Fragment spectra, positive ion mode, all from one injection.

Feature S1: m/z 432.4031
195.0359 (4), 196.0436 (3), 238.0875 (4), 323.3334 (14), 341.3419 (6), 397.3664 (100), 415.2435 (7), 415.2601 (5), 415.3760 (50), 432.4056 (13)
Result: Ion formula C25H54NO4+; adduct and structure open. This ion alone may not settle the call. Observed at 5.7 min.

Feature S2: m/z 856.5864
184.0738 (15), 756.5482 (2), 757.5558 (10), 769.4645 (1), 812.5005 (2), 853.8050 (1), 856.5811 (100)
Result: Lipid: PC 42:9 (C50H82NO8P, [M+H]+). Only the total of carbons and double bonds is known. Observed at 6.0 min.

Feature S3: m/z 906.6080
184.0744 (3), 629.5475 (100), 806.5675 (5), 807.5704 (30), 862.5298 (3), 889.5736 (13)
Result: Ion formula C47H89NO13P+; adduct and structure open. Likely class: Glycerophospholipids. Observed at 6.2 min.

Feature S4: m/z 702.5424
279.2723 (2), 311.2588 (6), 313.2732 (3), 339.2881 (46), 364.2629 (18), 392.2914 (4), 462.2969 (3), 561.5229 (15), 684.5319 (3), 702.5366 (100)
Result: C39H76NO7P, [M+H]+: PE O-34:2 or an isomer (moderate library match). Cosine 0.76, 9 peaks. Observed at 7.2 min.

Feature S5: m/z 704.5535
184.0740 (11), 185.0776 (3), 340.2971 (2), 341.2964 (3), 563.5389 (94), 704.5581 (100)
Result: Ion formula C39H79NO7P+; adduct and structure open. Likely class: Glycerophospholipids. Observed at 7.3 min.

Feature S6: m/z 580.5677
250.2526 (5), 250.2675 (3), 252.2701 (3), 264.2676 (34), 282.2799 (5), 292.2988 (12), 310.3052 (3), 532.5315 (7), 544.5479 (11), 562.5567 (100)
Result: Cer 37:1;O2, C37H73NO3, [M+H]+; ceramide by its class-specific fragments. Only the total of carbons and double bonds is known. Observed at 7.7 min.

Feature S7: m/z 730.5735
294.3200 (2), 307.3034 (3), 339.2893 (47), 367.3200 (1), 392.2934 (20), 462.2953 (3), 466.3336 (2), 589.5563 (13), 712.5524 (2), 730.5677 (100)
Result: [M+H]+ of C41H80NO7P. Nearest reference: PE O-36:2; the fit is partial. Belongs to ether phosphatidylethanolamine. Observed at 7.8 min.

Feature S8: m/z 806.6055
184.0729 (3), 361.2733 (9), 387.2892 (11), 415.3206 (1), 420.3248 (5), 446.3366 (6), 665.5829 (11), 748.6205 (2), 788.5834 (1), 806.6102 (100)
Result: Ion formula C47H85NO7P+; adduct and structure open. Likely class: Glycerophospholipids. Observed at 7.9 min.

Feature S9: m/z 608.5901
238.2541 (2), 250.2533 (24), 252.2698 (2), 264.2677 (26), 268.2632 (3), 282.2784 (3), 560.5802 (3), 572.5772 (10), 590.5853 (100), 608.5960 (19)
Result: Likely formula C39H77NO3 ([M+H]+, ion C39H78NO3+). Likely class: Sphingolipids. Observed at 8.3 min.

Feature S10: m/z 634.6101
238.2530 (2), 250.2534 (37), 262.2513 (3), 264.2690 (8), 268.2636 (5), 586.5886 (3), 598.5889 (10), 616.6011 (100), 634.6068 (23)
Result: Ion formula C41H80NO3+; adduct and structure open. Likely class: Sphingolipids. Observed at 8.3 min.

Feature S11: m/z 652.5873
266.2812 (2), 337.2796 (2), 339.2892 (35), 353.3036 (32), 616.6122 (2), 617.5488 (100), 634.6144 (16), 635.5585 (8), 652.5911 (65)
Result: Head-group and chain ions give diacylglycerol: DG 18:1_19:1, C40H74O5, [M+NH4]+. Chain lengths come from the fragments; sn-positions and double-bond positions are open. Observed at 8.4 min.

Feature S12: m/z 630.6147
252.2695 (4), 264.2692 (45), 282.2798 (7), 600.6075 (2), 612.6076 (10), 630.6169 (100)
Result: Ion formula C42H80NO2+; adduct and structure open. Likely class: Sphingolipids. Observed at 8.6 min.

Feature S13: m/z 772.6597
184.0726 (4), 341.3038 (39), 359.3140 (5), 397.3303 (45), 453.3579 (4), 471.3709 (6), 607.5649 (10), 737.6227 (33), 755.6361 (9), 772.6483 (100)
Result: Likely formula C45H86O8 ([M+NH4]+, ion C45H90NO8+). Observed at 8.7 min.

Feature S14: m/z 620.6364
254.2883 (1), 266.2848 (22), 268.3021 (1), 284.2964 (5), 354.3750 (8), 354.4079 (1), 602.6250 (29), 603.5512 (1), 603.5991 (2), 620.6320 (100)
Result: Ion formula C41H82NO2+; adduct and structure open. Observed at 8.9 min.
Structure candidates for C41H81NO2 [M+H]+, most likely first: CCCCCCCCCCCCCC=CC(O)C(C)NC(=O)CCCCCCCCCCCCCCCCCCCCCC (in silico) 0.21; none of these 0.79

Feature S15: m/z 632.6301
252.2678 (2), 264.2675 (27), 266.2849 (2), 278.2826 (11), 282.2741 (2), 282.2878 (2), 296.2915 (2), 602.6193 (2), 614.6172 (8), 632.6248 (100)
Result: Level 3: Cer 42:1;O2 | C42H83NO3 | [M+H-H2O]+. Only the total of carbons and double bonds is known. Observed at 8.9 min.

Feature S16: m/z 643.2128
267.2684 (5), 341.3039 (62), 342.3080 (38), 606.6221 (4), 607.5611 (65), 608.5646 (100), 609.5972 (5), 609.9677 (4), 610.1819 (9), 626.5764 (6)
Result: No confident match or formula. Observed at 8.9 min.

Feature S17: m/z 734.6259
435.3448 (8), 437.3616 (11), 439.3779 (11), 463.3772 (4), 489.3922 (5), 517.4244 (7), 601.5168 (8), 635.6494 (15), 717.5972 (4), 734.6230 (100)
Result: The ion is best explained as C45H84NO6+. Observed at 9.1 min.

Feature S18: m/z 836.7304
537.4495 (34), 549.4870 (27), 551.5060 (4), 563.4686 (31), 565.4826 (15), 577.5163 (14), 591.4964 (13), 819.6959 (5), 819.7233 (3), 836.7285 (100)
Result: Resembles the [M+NH4]+ spectrum of TG 47:1 (m/z 808.7389); the precursor differs by +CO. Likely C51H94O7, observed as [M+NH4]+. The scaffold is a hypothesis. Observed at 9.3 min.

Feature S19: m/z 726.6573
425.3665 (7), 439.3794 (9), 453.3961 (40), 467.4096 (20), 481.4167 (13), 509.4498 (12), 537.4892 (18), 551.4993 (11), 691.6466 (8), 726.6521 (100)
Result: Level 4: C44H88NO6+. Observed at 9.7 min.

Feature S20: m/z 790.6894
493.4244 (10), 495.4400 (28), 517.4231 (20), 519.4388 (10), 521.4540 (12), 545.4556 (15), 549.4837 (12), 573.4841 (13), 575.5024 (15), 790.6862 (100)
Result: The ion is best explained as C49H92NO6+. Observed at 9.8 min.

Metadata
Sample origin: Homo sapiens
Sample: method: positive mode QTOF; clinical group: bipolar disorder (type I); material: fasted plasma
Data set: Metabolomics Workbench ST000664 - GNPS - Nutritional Psychiatric Illness Studies
